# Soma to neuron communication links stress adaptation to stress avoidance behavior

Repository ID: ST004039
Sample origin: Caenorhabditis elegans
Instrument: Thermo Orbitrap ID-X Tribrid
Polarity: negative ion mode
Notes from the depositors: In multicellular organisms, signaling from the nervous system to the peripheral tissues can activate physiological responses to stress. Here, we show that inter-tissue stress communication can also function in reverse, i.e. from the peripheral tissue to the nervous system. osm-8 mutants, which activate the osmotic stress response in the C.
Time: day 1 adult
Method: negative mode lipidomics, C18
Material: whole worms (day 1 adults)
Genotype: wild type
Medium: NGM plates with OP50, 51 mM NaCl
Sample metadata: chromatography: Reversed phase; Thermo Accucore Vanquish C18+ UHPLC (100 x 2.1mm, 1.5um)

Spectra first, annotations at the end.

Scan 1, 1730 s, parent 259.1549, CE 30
**Big peaks** 87.009 [C3H3O3-]; 59.014 [C2H3O2-]; 259.155 [precursor]
**Mid-size peaks** 73.029 [C3H5O2-]
Scan 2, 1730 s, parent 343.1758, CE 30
**Big peaks** 59.014 [C2H3O2-]
**Mid-size peaks** 134.076; 127.123
Scan 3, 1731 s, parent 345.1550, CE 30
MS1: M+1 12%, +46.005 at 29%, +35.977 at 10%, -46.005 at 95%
**Big peaks** 59.014 [C2H3O2-]
**Mid-size peaks** 345.155 [precursor]; 87.009 [C3H3O3-]; 57.034 [C3H5O-]
Scan 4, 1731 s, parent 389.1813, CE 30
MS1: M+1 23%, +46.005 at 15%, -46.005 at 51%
**Big peaks** 59.014 [C2H3O2-]
**Mid-size peaks** 87.009 [C3H3O3-]; 57.035 [C3H5O-]; 293.689; 107.960; 94.072; 50.992; 89.940
Scan 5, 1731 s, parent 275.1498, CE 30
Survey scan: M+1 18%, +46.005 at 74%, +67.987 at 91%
**Big peaks** 275.151 [precursor]; 59.014 [C2H3O2-]
**Mid-size peaks** 157.187; 143.071 [C7H11O3-]
Scan 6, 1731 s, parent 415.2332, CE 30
**Big peaks** 59.014 [C2H3O2-]
**Mid-size peaks** 87.009 [C3H3O3-]; 415.228; 57.035 [C3H5O-]; 126.130
Scan 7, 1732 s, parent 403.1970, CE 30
**Big peaks** 59.014 [C2H3O2-]
**Mid-size peaks** 97.067 [C6H9O-]; 113.061 [C6H9O2-]; 64.945
Scan 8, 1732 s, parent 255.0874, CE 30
**Big peaks** 173.046 [C7H9O5- (C5H6O lost)]; 87.009 [C3H3O3-]
Scan 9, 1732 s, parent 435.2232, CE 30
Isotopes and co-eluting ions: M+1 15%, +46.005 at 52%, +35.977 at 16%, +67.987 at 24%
**Big peaks** 59.014 [C2H3O2-]; 225.965; 238.866; 211.061 [C10H11O5-]
Scan 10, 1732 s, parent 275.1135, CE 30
**Big peaks** 59.014 [C2H3O2-]; 143.071 [C7H11O3-]; 221.169
Scan 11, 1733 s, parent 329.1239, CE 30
**Big peaks** 59.014 [C2H3O2-]
**Mid-size peaks** 87.009 [C3H3O3-]; 125.139
Scan 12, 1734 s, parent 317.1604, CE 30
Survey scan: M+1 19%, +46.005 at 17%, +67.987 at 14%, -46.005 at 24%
**Big peaks** 59.014 [C2H3O2-]
**Mid-size peaks** 99.045 [C5H7O2-]; 317.162 [precursor]; 57.034 [C3H5O-]; 87.009 [C3H3O3-]; 235.976; 141.017
**Small peaks** 234.975

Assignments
1 (259.1549): Ion formula C13H23O5-; adduct and structure open. Estimated probability 0.99.
2 (343.1758): Ion formula C17H27O7-; adduct and structure open. Estimated probability 0.92.
3 (345.1550): Ion formula C16H25O8-; adduct and structure open.
4 (389.1813): Ion formula C18H29O9-; adduct and structure open. Estimated probability 0.99.
5 (275.1498): Ion formula C13H23O6-; adduct and structure open. Estimated probability 0.91.
6 (415.2332): Ion formula C21H35O8-; adduct and structure open. Estimated probability 0.99.
7 (403.1970): Ion formula C19H31O9-; adduct and structure open. Estimated probability 0.99.
8 (255.0874): Ion formula C12H15O6-; adduct and structure open. Estimated probability 0.97.
9 (435.2232): Ion formula C20H35O10-; adduct and structure open. This ion alone may not settle the call.
10 (275.1135): Ion formula C12H19O7-; adduct and structure open.
11 (329.1239): Ion formula C15H21O8-; adduct and structure open. Estimated probability 0.90.
12 (317.1604): Ion formula C15H25O7-; adduct and structure open.
